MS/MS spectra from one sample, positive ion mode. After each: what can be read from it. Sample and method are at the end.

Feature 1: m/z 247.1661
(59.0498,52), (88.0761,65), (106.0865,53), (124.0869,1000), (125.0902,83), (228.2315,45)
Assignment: Composition C12H19N6+; not identified further. (p = 0.97). RT 229 s.
Assigned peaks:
  m/z 124.0869 C6H10N3+

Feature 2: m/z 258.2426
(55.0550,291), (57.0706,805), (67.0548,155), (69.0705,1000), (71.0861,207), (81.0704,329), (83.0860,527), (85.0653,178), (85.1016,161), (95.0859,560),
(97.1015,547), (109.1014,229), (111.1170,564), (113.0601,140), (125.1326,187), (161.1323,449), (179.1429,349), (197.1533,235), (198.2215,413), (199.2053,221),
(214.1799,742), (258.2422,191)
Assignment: Composition C15H32NO2+; not identified further. (p = 1.00). RT 225 s.
Assigned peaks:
  m/z 258.2422 precursor
  m/z 214.1799 C12H24NO2+ loss of C3H8
  m/z 199.2053 C13H27O+ loss of C2H5NO
  m/z 198.2215 C13H28N+ loss of C2H4O2
  m/z 125.1326 C9H17+
  m/z 113.0601 C6H9O2+
  m/z 111.1170 C8H15+
  m/z 109.1014 C8H13+
  m/z 97.1015 C7H13+
  m/z 95.0859 C7H11+
  m/z 85.1016 C6H13+
  m/z 85.0653 C5H9O+
  m/z 83.0860 C6H11+
  m/z 81.0704 C6H9+
  m/z 71.0861 C5H11+
  m/z 69.0705 C5H9+
  m/z 67.0548 C5H7+
  m/z 57.0706 C4H9+
  m/z 55.0550 C4H7+

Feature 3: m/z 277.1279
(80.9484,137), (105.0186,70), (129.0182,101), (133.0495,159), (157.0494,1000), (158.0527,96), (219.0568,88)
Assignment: Best structure, with high confidence: Triethyl citrate, CCOC(=O)CC(O)(CC(=O)OCC)C(=O)OCC (C12H20O7, [M+H]+). Class: Carboxylic acids and derivatives. (p = 0.92). RT 216 s.
Chance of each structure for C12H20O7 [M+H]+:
  92% Triethyl citrate, CCOC(=O)CC(O)(CC(=O)OCC)C(=O)OCC
  8% none of these
Assigned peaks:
  m/z 157.0494 C7H9O4+
  m/z 133.0495 C5H9O4+
  m/z 129.0182 C5H5O4+
  m/z 105.0186 C3H5O4+

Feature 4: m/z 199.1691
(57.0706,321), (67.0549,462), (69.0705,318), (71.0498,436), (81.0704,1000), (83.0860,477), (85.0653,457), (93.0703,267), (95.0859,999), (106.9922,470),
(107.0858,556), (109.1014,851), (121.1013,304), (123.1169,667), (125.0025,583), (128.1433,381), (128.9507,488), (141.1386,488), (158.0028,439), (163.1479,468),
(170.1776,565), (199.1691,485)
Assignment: Composition C12H23O2+; not identified further. (p = 1.00). RT 253 s.
Assigned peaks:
  m/z 199.1691 precursor
  m/z 163.1479 C12H19+ loss of 2 H2O
  m/z 123.1169 C9H15+ loss of C3H8O2
  m/z 121.1013 C9H13+ loss of C3H10O2
  m/z 109.1014 C8H13+ loss of C4H10O2
  m/z 107.0858 C8H11+ loss of C4H12O2
  m/z 95.0859 C7H11+
  m/z 93.0703 C7H9+
  m/z 85.0653 C5H9O+
  m/z 83.0860 C6H11+
  m/z 81.0704 C6H9+
  m/z 71.0498 C4H7O+
  m/z 69.0705 C5H9+
  m/z 67.0549 C5H7+
  m/z 57.0706 C4H9+

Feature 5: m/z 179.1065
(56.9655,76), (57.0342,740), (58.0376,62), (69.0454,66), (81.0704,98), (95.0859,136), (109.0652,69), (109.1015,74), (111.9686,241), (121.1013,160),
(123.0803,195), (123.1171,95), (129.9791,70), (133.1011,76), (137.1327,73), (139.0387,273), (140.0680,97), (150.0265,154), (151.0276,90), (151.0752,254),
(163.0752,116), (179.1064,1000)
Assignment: C11H15O2+; most likely C11H14O2 as [M+H]+. No structure assigned. (p = 0.91). RT 252 s.
Assigned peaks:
  m/z 179.1064 precursor
  m/z 163.0752 C10H11O2+ loss of CH4
  m/z 151.0752 C9H11O2+ loss of C2H4
  m/z 133.1011 C10H13+ loss of CH2O2
  m/z 123.1171 C9H15+ loss of C2O2
  m/z 123.0803 C8H11O+ loss of C3H4O
  m/z 121.1013 C9H13+ loss of C2H2O2
  m/z 109.1015 C8H13+ loss of C3H2O2
  m/z 109.0652 C7H9O+ loss of C4H6O
  m/z 95.0859 C7H11+ loss of C4H4O2
  m/z 81.0704 C6H9+ loss of C5H6O2
  m/z 57.0342 C3H5O+

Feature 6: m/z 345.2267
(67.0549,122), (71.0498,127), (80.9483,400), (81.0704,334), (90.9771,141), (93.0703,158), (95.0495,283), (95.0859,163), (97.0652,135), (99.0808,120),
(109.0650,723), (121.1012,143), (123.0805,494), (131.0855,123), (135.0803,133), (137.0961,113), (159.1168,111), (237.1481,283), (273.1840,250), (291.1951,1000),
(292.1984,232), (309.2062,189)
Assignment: C18H33O6+; most likely C18H32O6 as [M+H]+. No structure assigned. (p = 0.94). RT 204 s.
Chance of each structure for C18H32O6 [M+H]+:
  8% delta14-9-PhytoF, CCC(O)C=CC(O)C1CC(O)C(CCCCCCCC(=O)O)O1
  5% FA 18:2+4O, CCC(O)C1CC(O)C(C=CC(O)CCCCCCCC(=O)O)O1
  4% delta14-10-PhytoF, CCC(O)C=CC1OC(C(O)CCCCCCCC(=O)O)CC1O
  83% none of these
Assigned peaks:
  m/z 309.2062 C18H29O4+ loss of 2 H2O
  m/z 291.1951 C18H27O3+ loss of 3 H2O
  m/z 159.1168 C12H15+
  m/z 137.0961 C9H13O+
  m/z 135.0803 C9H11O+
  m/z 131.0855 C10H11+
  m/z 123.0805 C8H11O+
  m/z 121.1012 C9H13+
  m/z 109.0650 C7H9O+
  m/z 99.0808 C6H11O+
  m/z 97.0652 C6H9O+
  m/z 95.0859 C7H11+
  m/z 95.0495 C6H7O+
  m/z 93.0703 C7H9+
  m/z 81.0704 C6H9+
  m/z 71.0498 C4H7O+
  m/z 67.0549 C5H7+

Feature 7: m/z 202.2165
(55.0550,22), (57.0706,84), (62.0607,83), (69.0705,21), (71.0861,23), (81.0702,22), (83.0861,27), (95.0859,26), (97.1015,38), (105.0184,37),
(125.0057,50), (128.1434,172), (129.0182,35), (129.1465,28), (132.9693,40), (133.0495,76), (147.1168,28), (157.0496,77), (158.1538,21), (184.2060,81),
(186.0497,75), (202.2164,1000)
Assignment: C12H28NO+; most likely C12H27NO as [M+H]+. No structure assigned. (p = 0.91). RT 214 s.
Assigned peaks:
  m/z 202.2164 precursor
  m/z 184.2060 C12H26N+ loss of H2O
  m/z 158.1538 C9H20NO+ loss of C3H8
  m/z 128.1434 C8H18N+ loss of C4H10O
  m/z 97.1015 C7H13+
  m/z 95.0859 C7H11+
  m/z 83.0861 C6H11+
  m/z 81.0702 C6H9+
  m/z 71.0861 C5H11+
  m/z 69.0705 C5H9+
  m/z 62.0607 C2H8NO+
  m/z 57.0706 C4H9+
  m/z 55.0550 C4H7+

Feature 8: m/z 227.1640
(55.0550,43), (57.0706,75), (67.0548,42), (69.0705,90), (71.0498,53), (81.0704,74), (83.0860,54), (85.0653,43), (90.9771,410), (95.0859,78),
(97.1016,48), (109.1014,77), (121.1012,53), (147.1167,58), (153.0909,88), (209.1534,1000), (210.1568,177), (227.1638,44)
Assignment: C13H23O3+; most likely C13H22O3 as [M+H]+. No structure assigned. (p = 0.96). RT 217 s.
Assigned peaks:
  m/z 227.1638 precursor
  m/z 209.1534 C13H21O2+ loss of H2O
  m/z 153.0909 C9H13O2+ loss of C4H10O
  m/z 147.1167 C11H15+ loss of C2H8O3
  m/z 121.1012 C9H13+
  m/z 109.1014 C8H13+
  m/z 97.1016 C7H13+
  m/z 95.0859 C7H11+
  m/z 85.0653 C5H9O+
  m/z 83.0860 C6H11+
  m/z 81.0704 C6H9+
  m/z 71.0498 C4H7O+
  m/z 69.0705 C5H9+
  m/z 67.0548 C5H7+
  m/z 57.0706 C4H9+
  m/z 55.0550 C4H7+

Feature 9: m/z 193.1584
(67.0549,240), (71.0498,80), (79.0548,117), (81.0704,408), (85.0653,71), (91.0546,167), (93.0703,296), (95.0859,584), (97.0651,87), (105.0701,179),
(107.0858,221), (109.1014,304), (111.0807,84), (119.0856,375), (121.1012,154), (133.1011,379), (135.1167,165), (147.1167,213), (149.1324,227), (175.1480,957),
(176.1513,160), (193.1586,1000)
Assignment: Level 3: related to the [M+H-2H2O]+ ion of 12-Hydroxy lauric acid, O=C(O)CCCCCCCCCCCO, with +C (+12.0000 Da). Ion formula C13H21O+. RT 248 s.
Assigned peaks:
  m/z 193.1586 precursor
  m/z 175.1480 C13H19+ loss of H2O
  m/z 149.1324 C11H17+ loss of C2H4O
  m/z 147.1167 C11H15+ loss of C2H6O
  m/z 135.1167 C10H15+ loss of C3H6O
  m/z 133.1011 C10H13+ loss of C3H8O
  m/z 121.1012 C9H13+ loss of C4H8O
  m/z 119.0856 C9H11+ loss of C4H10O
  m/z 111.0807 C7H11O+ loss of C6H10
  m/z 109.1014 C8H13+ loss of C5H8O
  m/z 107.0858 C8H11+ loss of C5H10O
  m/z 105.0701 C8H9+ loss of C5H12O
  m/z 97.0651 C6H9O+ loss of C7H12
  m/z 95.0859 C7H11+ loss of C6H10O
  m/z 93.0703 C7H9+
  m/z 91.0546 C7H7+
  m/z 85.0653 C5H9O+
  m/z 81.0704 C6H9+
  m/z 79.0548 C6H7+
  m/z 71.0498 C4H7O+
  m/z 67.0549 C5H7+

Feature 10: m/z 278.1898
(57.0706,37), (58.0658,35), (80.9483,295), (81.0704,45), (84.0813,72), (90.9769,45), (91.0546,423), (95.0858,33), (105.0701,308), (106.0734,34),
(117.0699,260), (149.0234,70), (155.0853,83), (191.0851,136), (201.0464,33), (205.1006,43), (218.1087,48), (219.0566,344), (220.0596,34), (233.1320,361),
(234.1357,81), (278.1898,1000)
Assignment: Composition C20H24N+; not identified further. Class: Dibenzocycloheptenes. (p = 1.00). RT 229 s.
Assigned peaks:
  m/z 278.1898 precursor
  m/z 233.1320 C18H17+ loss of C2H7N
  m/z 218.1087 C17H14+•
  m/z 205.1006 C16H13+ loss of C4H11N
  m/z 191.0851 C15H11+ loss of C5H13N
  m/z 155.0853 C12H11+
  m/z 117.0699 C9H9+
  m/z 105.0701 C8H9+
  m/z 95.0858 C7H11+
  m/z 91.0546 C7H7+
  m/z 84.0813 C5H10N+
  m/z 81.0704 C6H9+
  m/z 58.0658 C3H8N+
  m/z 57.0706 C4H9+

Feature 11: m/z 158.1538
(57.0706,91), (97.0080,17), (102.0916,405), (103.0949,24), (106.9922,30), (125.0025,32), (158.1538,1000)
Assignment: Composition C9H20NO+; not identified further. (p = 1.00). RT 234 s.
Assigned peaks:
  m/z 158.1538 precursor
  m/z 102.0916 C5H12NO+ loss of C4H8
  m/z 57.0706 C4H9+

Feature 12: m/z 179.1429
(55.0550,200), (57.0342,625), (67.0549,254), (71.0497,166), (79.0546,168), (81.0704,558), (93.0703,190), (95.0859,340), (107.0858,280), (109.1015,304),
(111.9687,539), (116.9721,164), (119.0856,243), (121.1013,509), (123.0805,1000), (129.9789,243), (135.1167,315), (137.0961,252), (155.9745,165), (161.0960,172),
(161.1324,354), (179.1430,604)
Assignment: C12H19O+; most likely C12H18O as [M+H]+. No structure assigned. (p = 0.93). RT 223 s.
Assigned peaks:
  m/z 179.1430 precursor
  m/z 161.1324 C12H17+ loss of H2O
  m/z 137.0961 C9H13O+ loss of C3H6
  m/z 135.1167 C10H15+ loss of C2H4O
  m/z 123.0805 C8H11O+ loss of C4H8
  m/z 121.1013 C9H13+ loss of C3H6O
  m/z 119.0856 C9H11+ loss of C3H8O
  m/z 109.1015 C8H13+ loss of C4H6O
  m/z 107.0858 C8H11+ loss of C4H8O
  m/z 95.0859 C7H11+ loss of C5H8O
  m/z 93.0703 C7H9+ loss of C5H10O
  m/z 81.0704 C6H9+ loss of C6H10O
  m/z 79.0546 C6H7+
  m/z 71.0497 C4H7O+
  m/z 67.0549 C5H7+
  m/z 57.0342 C3H5O+
  m/z 55.0550 C4H7+

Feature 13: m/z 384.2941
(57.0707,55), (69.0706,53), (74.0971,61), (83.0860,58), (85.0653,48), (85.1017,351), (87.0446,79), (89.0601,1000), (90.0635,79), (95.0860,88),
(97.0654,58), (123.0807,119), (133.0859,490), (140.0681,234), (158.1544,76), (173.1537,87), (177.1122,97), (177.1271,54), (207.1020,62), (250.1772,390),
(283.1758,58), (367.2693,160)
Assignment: C18H42NO7+; most likely C18H38O7 as [M+NH4]+. No structure assigned. Class: Organooxygen compounds. (p = 0.95). RT 242 s.
Chance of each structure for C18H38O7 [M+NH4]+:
  14% CCC(C)CCOCCOCCOCCOCCOCCOCCO
  5% CCCCCCOCCOCCOCCOCCOCCOCCO
  3% CC(C)CCCOCCOCCOCCOCCOCCOCCO (in silico)
  78% none of these
Assigned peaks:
  m/z 367.2693 C18H39O7+ loss of NH3
  m/z 283.1758 C12H27O7+
  m/z 177.1271 C12H17O+
  m/z 177.1122 C8H17O4+
  m/z 173.1537 C10H21O2+
  m/z 158.1544 C9H20NO+
  m/z 133.0859 C6H13O3+
  m/z 123.0807 C8H11O+
  m/z 97.0654 C6H9O+
  m/z 95.0860 C7H11+
  m/z 89.0601 C4H9O2+
  m/z 87.0446 C4H7O2+
  m/z 85.1017 C6H13+
  m/z 85.0653 C5H9O+
  m/z 83.0860 C6H11+
  m/z 69.0706 C5H9+
  m/z 57.0707 C4H9+

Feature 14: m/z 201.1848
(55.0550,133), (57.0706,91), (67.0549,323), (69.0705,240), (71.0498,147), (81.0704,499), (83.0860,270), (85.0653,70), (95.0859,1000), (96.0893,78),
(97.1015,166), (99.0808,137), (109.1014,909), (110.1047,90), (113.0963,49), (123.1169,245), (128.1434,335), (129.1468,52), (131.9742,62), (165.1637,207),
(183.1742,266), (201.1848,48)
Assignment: C12H25O2+; most likely C12H24O2 as [M+H]+. No structure assigned. (p = 0.93). RT 248 s.
Assigned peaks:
  m/z 201.1848 precursor
  m/z 183.1742 C12H23O+ loss of H2O
  m/z 165.1637 C12H21+ loss of 2 H2O
  m/z 123.1169 C9H15+ loss of C3H10O2
  m/z 113.0963 C7H13O+ loss of C5H12O
  m/z 109.1014 C8H13+ loss of C4H12O2
  m/z 99.0808 C6H11O+
  m/z 97.1015 C7H13+
  m/z 95.0859 C7H11+
  m/z 85.0653 C5H9O+
  m/z 83.0860 C6H11+
  m/z 81.0704 C6H9+
  m/z 71.0498 C4H7O+
  m/z 69.0705 C5H9+
  m/z 67.0549 C5H7+
  m/z 57.0706 C4H9+
  m/z 55.0550 C4H7+

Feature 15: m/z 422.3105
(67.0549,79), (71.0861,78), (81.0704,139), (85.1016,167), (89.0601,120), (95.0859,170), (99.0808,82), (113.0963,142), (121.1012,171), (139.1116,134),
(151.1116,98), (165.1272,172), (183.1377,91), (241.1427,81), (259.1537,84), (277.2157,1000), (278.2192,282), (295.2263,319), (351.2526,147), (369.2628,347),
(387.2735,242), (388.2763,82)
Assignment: C21H44NO7+; most likely C21H40O7 as [M+NH4]+. No structure assigned. (p = 0.96). RT 231 s.
Assigned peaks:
  m/z 387.2735 C21H39O6+ loss of H2O + NH3
  m/z 351.2526 C21H35O4+ loss of H9NO3
  m/z 295.2263 C18H31O3+
  m/z 277.2157 C18H29O2+
  m/z 183.1377 C11H19O2+
  m/z 165.1272 C11H17O+
  m/z 151.1116 C10H15O+
  m/z 139.1116 C9H15O+
  m/z 121.1012 C9H13+
  m/z 113.0963 C7H13O+
  m/z 99.0808 C6H11O+
  m/z 95.0859 C7H11+
  m/z 89.0601 C4H9O2+
  m/z 85.1016 C6H13+
  m/z 81.0704 C6H9+
  m/z 71.0861 C5H11+
  m/z 67.0549 C5H7+

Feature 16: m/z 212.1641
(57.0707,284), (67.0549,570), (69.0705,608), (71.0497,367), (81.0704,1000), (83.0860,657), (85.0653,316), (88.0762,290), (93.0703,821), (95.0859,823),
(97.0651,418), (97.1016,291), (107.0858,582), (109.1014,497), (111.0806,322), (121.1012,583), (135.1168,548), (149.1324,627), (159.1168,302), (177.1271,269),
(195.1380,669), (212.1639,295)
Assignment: Composition C12H22NO2+; not identified further. (p = 0.99). RT 197 s.
Assigned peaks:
  m/z 212.1639 precursor
  m/z 195.1380 C12H19O2+ loss of NH3
  m/z 177.1271 C12H17O+ loss of H2O + NH3
  m/z 159.1168 C12H15+ loss of 2 H2O + NH3
  m/z 149.1324 C11H17+ loss of CH5NO2
  m/z 135.1168 C10H15+ loss of C2H7NO2
  m/z 121.1012 C9H13+ loss of C3H9NO2
  m/z 111.0806 C7H11O+
  m/z 109.1014 C8H13+
  m/z 107.0858 C8H11+
  m/z 97.1016 C7H13+
  m/z 97.0651 C6H9O+
  m/z 95.0859 C7H11+
  m/z 93.0703 C7H9+
  m/z 88.0762 C4H10NO+
  m/z 85.0653 C5H9O+
  m/z 83.0860 C6H11+
  m/z 81.0704 C6H9+
  m/z 71.0497 C4H7O+
  m/z 69.0705 C5H9+
  m/z 67.0549 C5H7+
  m/z 57.0707 C4H9+

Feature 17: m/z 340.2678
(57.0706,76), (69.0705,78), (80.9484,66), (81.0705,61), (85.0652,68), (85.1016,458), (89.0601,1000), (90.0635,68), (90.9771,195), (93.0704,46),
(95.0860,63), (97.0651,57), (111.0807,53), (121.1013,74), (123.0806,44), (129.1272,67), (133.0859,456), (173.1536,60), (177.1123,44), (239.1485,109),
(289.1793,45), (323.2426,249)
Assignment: C16H38NO6+; most likely C16H34O6 as [M+NH4]+. No structure assigned. Class: Organooxygen compounds. (p = 0.95). RT 238 s.
Chance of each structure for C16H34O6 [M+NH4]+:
  30% 2-[2-[2-[2-(2-hexoxyethoxy)ethoxy]ethoxy]ethoxy]ethanol, CCCCCCOCCOCCOCCOCCOCCO
  12% CC(C)CCCOCCOCCOCCOCCOCCO
  11% CCC(C)CCOCCOCCOCCOCCOCCO
  47% none of these
Assigned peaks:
  m/z 323.2426 C16H35O6+ loss of NH3
  m/z 239.1485 C10H23O6+
  m/z 177.1123 C8H17O4+
  m/z 173.1536 C10H21O2+
  m/z 133.0859 C6H13O3+
  m/z 129.1272 C8H17O+
  m/z 123.0806 C8H11O+
  m/z 121.1013 C9H13+
  m/z 111.0807 C7H11O+
  m/z 97.0651 C6H9O+
  m/z 95.0860 C7H11+
  m/z 93.0704 C7H9+
  m/z 89.0601 C4H9O2+
  m/z 85.1016 C6H13+
  m/z 85.0652 C5H9O+
  m/z 81.0705 C6H9+
  m/z 69.0705 C5H9+
  m/z 57.0706 C4H9+

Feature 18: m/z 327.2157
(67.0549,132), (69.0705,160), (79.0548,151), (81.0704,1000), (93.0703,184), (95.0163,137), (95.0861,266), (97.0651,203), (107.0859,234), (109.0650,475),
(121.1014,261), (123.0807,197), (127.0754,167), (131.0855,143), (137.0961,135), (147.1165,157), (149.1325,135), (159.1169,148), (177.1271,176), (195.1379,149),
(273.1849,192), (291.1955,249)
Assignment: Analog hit: FA 18:2;O3 | [M+H-H2O]+ | delta +15.9949 | +O. Ion formula C18H31O5+. The link is tentative. RT 235 s.
Assigned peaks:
  m/z 291.1955 C18H27O3+ loss of 2 H2O
  m/z 273.1849 C18H25O2+ loss of 3 H2O
  m/z 195.1379 C12H19O2+
  m/z 177.1271 C12H17O+
  m/z 159.1169 C12H15+
  m/z 149.1325 C11H17+
  m/z 147.1165 C11H15+
  m/z 137.0961 C9H13O+
  m/z 131.0855 C10H11+
  m/z 127.0754 C7H11O2+
  m/z 123.0807 C8H11O+
  m/z 121.1014 C9H13+
  m/z 109.0650 C7H9O+
  m/z 107.0859 C8H11+
  m/z 97.0651 C6H9O+
  m/z 95.0861 C7H11+
  m/z 93.0703 C7H9+
  m/z 81.0704 C6H9+
  m/z 79.0548 C6H7+
  m/z 69.0705 C5H9+
  m/z 67.0549 C5H7+

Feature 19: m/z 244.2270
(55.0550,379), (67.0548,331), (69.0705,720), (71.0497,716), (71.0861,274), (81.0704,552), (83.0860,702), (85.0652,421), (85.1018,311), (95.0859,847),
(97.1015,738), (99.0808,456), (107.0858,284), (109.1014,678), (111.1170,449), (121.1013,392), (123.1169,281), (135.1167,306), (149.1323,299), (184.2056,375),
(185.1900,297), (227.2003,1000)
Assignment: Composition C14H30NO2+; not identified further. (p = 1.00). RT 210 s.
Assigned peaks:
  m/z 227.2003 C14H27O2+ loss of NH3
  m/z 185.1900 C12H25O+ loss of C2H5NO
  m/z 184.2056 C12H26N+ loss of C2H4O2
  m/z 149.1323 C11H17+ loss of C3H13NO2
  m/z 123.1169 C9H15+
  m/z 121.1013 C9H13+
  m/z 111.1170 C8H15+
  m/z 109.1014 C8H13+
  m/z 107.0858 C8H11+
  m/z 99.0808 C6H11O+
  m/z 97.1015 C7H13+
  m/z 95.0859 C7H11+
  m/z 85.1018 C6H13+
  m/z 85.0652 C5H9O+
  m/z 83.0860 C6H11+
  m/z 81.0704 C6H9+
  m/z 71.0861 C5H11+
  m/z 71.0497 C4H7O+
  m/z 69.0705 C5H9+
  m/z 67.0548 C5H7+
  m/z 55.0550 C4H7+

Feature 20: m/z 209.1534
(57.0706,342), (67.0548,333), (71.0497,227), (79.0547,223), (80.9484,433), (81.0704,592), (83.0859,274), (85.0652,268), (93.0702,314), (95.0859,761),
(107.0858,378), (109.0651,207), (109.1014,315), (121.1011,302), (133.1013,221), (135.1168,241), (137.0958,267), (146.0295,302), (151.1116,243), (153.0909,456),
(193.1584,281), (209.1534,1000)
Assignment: Composition C13H21O2+; not identified further. (p = 1.00). RT 226 s.
Assigned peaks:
  m/z 209.1534 precursor
  m/z 153.0909 C9H13O2+ loss of C4H8
  m/z 151.1116 C10H15O+ loss of C3H6O
  m/z 137.0958 C9H13O+ loss of C4H8O
  m/z 135.1168 C10H15+ loss of C3H6O2
  m/z 133.1013 C10H13+ loss of C3H8O2
  m/z 121.1011 C9H13+ loss of C4H8O2
  m/z 109.1014 C8H13+
  m/z 109.0651 C7H9O+
  m/z 107.0858 C8H11+
  m/z 95.0859 C7H11+
  m/z 93.0702 C7H9+
  m/z 85.0652 C5H9O+
  m/z 83.0859 C6H11+
  m/z 81.0704 C6H9+
  m/z 79.0547 C6H7+
  m/z 71.0497 C4H7O+
  m/z 67.0548 C5H7+
  m/z 57.0706 C4H9+

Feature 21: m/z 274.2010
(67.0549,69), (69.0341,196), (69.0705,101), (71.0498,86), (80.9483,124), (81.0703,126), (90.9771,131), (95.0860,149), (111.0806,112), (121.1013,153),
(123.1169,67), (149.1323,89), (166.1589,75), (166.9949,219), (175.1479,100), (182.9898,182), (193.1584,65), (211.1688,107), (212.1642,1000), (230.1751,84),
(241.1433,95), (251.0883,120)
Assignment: Composition C14H28NO4+; not identified further. (p = 0.97). RT 207 s.
Assigned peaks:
  m/z 230.1751 C12H24NO3+ loss of C2H4O
  m/z 212.1642 C12H22NO2+ loss of C2H6O2
  m/z 211.1688 C13H23O2+ loss of CH5NO2
  m/z 193.1584 C13H21O+ loss of CH7NO3
  m/z 175.1479 C13H19+ loss of CH9NO4
  m/z 166.1589 C11H20N+
  m/z 149.1323 C11H17+
  m/z 123.1169 C9H15+
  m/z 121.1013 C9H13+
  m/z 111.0806 C7H11O+
  m/z 95.0860 C7H11+
  m/z 81.0703 C6H9+
  m/z 71.0498 C4H7O+
  m/z 69.0705 C5H9+
  m/z 69.0341 C4H5O+
  m/z 67.0549 C5H7+

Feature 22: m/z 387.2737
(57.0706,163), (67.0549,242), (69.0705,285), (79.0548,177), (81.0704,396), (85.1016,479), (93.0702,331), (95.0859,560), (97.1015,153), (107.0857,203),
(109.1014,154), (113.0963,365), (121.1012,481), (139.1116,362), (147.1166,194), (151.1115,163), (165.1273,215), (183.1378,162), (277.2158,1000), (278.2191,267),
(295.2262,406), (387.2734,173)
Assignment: Best ion formula, uncertain: C21H39O6+. (p = 0.85). RT 230 s.
Assigned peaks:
  m/z 387.2734 precursor
  m/z 277.2158 C18H29O2+
  m/z 183.1378 C11H19O2+
  m/z 165.1273 C11H17O+
  m/z 151.1115 C10H15O+
  m/z 147.1166 C11H15+
  m/z 139.1116 C9H15O+
  m/z 121.1012 C9H13+
  m/z 113.0963 C7H13O+
  m/z 109.1014 C8H13+
  m/z 107.0857 C8H11+
  m/z 97.1015 C7H13+
  m/z 95.0859 C7H11+
  m/z 93.0702 C7H9+
  m/z 85.1016 C6H13+
  m/z 81.0704 C6H9+
  m/z 79.0548 C6H7+
  m/z 69.0705 C5H9+
  m/z 67.0549 C5H7+
  m/z 57.0706 C4H9+

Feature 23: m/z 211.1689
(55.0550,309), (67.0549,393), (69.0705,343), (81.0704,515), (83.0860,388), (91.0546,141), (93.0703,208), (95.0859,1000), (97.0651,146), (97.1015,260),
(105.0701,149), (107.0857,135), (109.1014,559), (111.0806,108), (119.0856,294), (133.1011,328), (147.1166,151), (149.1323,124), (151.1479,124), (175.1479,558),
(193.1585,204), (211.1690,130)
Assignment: Composition C13H23O2+; not identified further. (p = 1.00). RT 247 s.
Assigned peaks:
  m/z 211.1690 precursor
  m/z 193.1585 C13H21O+ loss of H2O
  m/z 175.1479 C13H19+ loss of 2 H2O
  m/z 151.1479 C11H19+ loss of C2H4O2
  m/z 149.1323 C11H17+ loss of C2H6O2
  m/z 147.1166 C11H15+ loss of C2H8O2
  m/z 133.1011 C10H13+ loss of C3H10O2
  m/z 111.0806 C7H11O+
  m/z 109.1014 C8H13+
  m/z 107.0857 C8H11+
  m/z 105.0701 C8H9+
  m/z 97.1015 C7H13+
  m/z 97.0651 C6H9O+
  m/z 95.0859 C7H11+
  m/z 93.0703 C7H9+
  m/z 91.0546 C7H7+
  m/z 83.0860 C6H11+
  m/z 81.0704 C6H9+
  m/z 69.0705 C5H9+
  m/z 67.0549 C5H7+
  m/z 55.0550 C4H7+

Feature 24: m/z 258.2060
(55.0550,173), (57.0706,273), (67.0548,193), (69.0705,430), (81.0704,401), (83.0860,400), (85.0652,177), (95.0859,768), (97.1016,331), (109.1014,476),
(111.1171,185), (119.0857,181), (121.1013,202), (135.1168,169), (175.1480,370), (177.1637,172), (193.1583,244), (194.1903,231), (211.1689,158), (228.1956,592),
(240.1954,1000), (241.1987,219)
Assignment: C14H28NO3+; most likely C14H27NO3 as [M+H]+. No structure assigned. (p = 0.92). RT 245 s.
Chance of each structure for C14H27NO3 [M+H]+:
  16% 14-amino-14-oxotetradecanoic acid, NC(=O)CCCCCCCCCCCCC(=O)O (in silico)
  84% none of these
Assigned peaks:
  m/z 240.1954 C14H26NO2+ loss of H2O
  m/z 228.1956 C13H26NO2+ loss of CH2O
  m/z 211.1689 C13H23O2+ loss of CH5NO
  m/z 194.1903 C13H24N+ loss of CH2O2 + H2O
  m/z 193.1583 C13H21O+ loss of CH7NO2
  m/z 177.1637 C13H21+ loss of CH7NO3
  m/z 175.1480 C13H19+ loss of CH9NO3
  m/z 135.1168 C10H15+
  m/z 121.1013 C9H13+
  m/z 119.0857 C9H11+
  m/z 111.1171 C8H15+
  m/z 109.1014 C8H13+
  m/z 97.1016 C7H13+
  m/z 95.0859 C7H11+
  m/z 85.0652 C5H9O+
  m/z 83.0860 C6H11+
  m/z 81.0704 C6H9+
  m/z 69.0705 C5H9+
  m/z 67.0548 C5H7+
  m/z 57.0706 C4H9+
  m/z 55.0550 C4H7+

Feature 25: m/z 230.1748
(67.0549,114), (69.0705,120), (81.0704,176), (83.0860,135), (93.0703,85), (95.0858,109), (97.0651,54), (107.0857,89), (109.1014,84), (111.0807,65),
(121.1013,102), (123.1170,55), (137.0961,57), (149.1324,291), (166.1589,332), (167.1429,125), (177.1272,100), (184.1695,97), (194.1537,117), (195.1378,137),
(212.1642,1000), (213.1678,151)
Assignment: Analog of Dodecanedioic acid (O=C(O)CCCCCCCCCCC(=O)O); mass difference -0.9840, +HN -O. So [M+H]+ of C12H23NO3. The scaffold is a hypothesis. RT 209 s.
Assigned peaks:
  m/z 212.1642 C12H22NO2+ loss of H2O
  m/z 195.1378 C12H19O2+ loss of H2O + NH3
  m/z 194.1537 C12H20NO+ loss of 2 H2O
  m/z 184.1695 C11H22NO+ loss of CH2O2
  m/z 177.1272 C12H17O+ loss of 2 H2O + NH3
  m/z 167.1429 C11H19O+ loss of CH5NO2
  m/z 166.1589 C11H20N+ loss of CH2O2 + H2O
  m/z 149.1324 C11H17+ loss of CH7NO3
  m/z 123.1170 C9H15+
  m/z 121.1013 C9H13+
  m/z 111.0807 C7H11O+
  m/z 109.1014 C8H13+
  m/z 107.0857 C8H11+
  m/z 97.0651 C6H9O+
  m/z 95.0858 C7H11+
  m/z 93.0703 C7H9+
  m/z 83.0860 C6H11+
  m/z 81.0704 C6H9+
  m/z 69.0705 C5H9+
  m/z 67.0549 C5H7+

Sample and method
Acquired on: Q Exactive
Study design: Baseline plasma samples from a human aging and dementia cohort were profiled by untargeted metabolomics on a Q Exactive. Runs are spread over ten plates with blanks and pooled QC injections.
Run type: blank
Title: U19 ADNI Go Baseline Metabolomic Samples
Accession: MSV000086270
